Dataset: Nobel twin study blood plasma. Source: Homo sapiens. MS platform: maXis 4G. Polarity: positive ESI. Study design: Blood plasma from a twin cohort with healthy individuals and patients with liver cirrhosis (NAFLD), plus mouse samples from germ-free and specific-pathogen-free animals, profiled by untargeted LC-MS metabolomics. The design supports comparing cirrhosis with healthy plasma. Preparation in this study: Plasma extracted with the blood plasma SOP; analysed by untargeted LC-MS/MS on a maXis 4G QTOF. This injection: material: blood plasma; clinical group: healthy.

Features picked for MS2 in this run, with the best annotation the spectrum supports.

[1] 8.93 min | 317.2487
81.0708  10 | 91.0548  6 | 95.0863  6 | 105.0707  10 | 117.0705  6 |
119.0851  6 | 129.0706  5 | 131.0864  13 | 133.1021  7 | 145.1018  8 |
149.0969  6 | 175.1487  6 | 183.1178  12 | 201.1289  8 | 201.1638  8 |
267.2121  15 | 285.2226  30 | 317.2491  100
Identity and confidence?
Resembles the [M+H-H2O]+ spectrum of FA 20:4;O (m/z 303.2319); the precursor differs by +CH2. Ion formula C21H33O2+. Reads as one more CH2 (methylated form or homolog). The formula is firmer than the structure.
Assigned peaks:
  81.0708 C6H9+
  91.0548 C7H7+
  95.0863 C7H11+
  105.0707 C8H9+
  117.0705 C9H9+
  119.0851 C9H11+
  129.0706 C10H9+
  131.0864 C10H11+
  133.1021 C10H13+
  145.1018 C11H13+
  175.1487 C13H19+
  201.1289 C14H17O+
  201.1638 C15H21+
  267.2121 C20H27+
  285.2226 C20H29O+
  317.2491 C21H33O2+ (precursor)

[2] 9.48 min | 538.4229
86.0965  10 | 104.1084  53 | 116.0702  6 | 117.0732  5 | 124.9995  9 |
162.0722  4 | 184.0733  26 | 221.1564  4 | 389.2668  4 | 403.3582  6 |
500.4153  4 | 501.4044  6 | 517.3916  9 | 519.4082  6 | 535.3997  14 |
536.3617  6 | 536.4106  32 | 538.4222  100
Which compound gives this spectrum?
Likely formula C28H60NO6P ([M+H]+, ion C28H61NO6P+).
Assigned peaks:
  86.0965 C5H12N+
  104.1084 C5H14NO+
  116.0702 C5H10NO2+
  124.9995 C2H6O4P+
  184.0733 C5H15NO4P+
  221.1564 C14H21O2+
  403.3582 C27H47O2+
  538.4222 C28H61NO6P+ (precursor)

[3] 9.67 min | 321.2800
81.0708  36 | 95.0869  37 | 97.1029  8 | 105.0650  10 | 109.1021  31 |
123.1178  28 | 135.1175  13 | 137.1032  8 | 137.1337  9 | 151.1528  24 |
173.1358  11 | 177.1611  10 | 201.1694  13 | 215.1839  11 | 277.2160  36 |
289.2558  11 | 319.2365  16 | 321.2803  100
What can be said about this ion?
Ion formula C21H37O2+; adduct and structure open.
Assigned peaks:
  81.0708 C6H9+
  95.0869 C7H11+
  97.1029 C7H13+
  109.1021 C8H13+
  123.1178 C9H15+
  135.1175 C10H15+
  137.1337 C10H17+
  277.2160 C18H29O2+
  289.2558 C20H33O+
  321.2803 C21H37O2+ (precursor)

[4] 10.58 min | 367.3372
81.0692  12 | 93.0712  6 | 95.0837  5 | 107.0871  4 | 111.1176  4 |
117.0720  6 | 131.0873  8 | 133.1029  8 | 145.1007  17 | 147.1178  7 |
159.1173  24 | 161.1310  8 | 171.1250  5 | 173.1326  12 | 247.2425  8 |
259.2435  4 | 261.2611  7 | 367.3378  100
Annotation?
Ion formula C27H43+; adduct and structure open. Class: Steroids and steroid derivatives.
Assigned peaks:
  81.0692 C6H9+
  93.0712 C7H9+
  107.0871 C8H11+
  111.1176 C8H15+
  131.0873 C10H11+
  133.1029 C10H13+
  147.1178 C11H15+
  159.1173 C12H15+
  173.1326 C13H17+
  247.2425 C18H31+
  259.2435 C19H31+
  261.2611 C19H33+
  367.3378 C27H43+ (precursor)

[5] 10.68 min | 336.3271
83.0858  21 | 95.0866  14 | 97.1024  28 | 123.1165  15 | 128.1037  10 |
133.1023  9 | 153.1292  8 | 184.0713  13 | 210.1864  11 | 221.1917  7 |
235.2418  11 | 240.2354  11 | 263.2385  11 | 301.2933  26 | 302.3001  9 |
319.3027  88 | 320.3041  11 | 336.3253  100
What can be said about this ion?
Tentative composition C22H42NO+.
Assigned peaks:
  83.0858 C6H11+
  95.0866 C7H11+
  97.1024 C7H13+
  123.1165 C9H15+
  133.1023 C10H13+
  153.1292 C10H17O+
  210.1864 C13H24NO+
  221.1917 C15H25O+
  235.2418 C17H31+
  263.2385 C18H31O+
  302.3001 C22H38+•
  319.3027 C22H39O+
  336.3253 C22H42NO+ (precursor)

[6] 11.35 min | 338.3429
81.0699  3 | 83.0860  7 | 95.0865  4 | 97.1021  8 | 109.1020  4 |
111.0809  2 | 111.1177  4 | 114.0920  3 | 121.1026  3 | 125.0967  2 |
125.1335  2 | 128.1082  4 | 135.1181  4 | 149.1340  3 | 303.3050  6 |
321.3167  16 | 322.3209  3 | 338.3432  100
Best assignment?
Ion formula C22H44NO+; adduct and structure open. Class: Fatty Acyls.
Assigned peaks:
  81.0699 C6H9+
  83.0860 C6H11+
  95.0865 C7H11+
  97.1021 C7H13+
  109.1020 C8H13+
  111.0809 C7H11O+
  111.1177 C8H15+
  114.0920 C6H12NO+
  121.1026 C9H13+
  125.0967 C8H13O+
  125.1335 C9H17+
  128.1082 C7H14NO+
  135.1181 C10H15+
  149.1340 C11H17+
  303.3050 C22H39+
  321.3167 C22H41O+
  338.3432 C22H44NO+ (precursor)

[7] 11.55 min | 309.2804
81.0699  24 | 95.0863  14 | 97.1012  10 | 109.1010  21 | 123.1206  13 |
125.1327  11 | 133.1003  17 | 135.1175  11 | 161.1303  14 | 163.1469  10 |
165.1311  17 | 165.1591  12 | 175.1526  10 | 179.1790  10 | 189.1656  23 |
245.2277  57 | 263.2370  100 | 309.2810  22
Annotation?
Likely formula C20H36O2 ([M+H]+, ion C20H37O2+).
Assigned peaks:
  81.0699 C6H9+
  95.0863 C7H11+
  97.1012 C7H13+
  109.1010 C8H13+
  125.1327 C9H17+
  135.1175 C10H15+
  179.1790 C13H23+
  245.2277 C18H29+
  263.2370 C18H31O+
  309.2810 C20H37O2+ (precursor)

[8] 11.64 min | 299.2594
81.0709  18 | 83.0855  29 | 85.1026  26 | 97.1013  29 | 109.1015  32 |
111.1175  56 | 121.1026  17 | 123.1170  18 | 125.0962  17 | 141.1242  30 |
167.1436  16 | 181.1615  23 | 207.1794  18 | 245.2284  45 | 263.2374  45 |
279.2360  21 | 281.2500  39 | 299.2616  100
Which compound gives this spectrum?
Ion formula C18H35O3+; adduct and structure open.
Assigned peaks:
  81.0709 C6H9+
  83.0855 C6H11+
  85.1026 C6H13+
  97.1013 C7H13+
  109.1015 C8H13+
  111.1175 C8H15+
  121.1026 C9H13+
  123.1170 C9H15+
  125.0962 C8H13O+
  167.1436 C11H19O+
  245.2284 C18H29+
  263.2374 C18H31O+
  281.2500 C18H33O2+
  299.2616 C18H35O3+ (precursor)
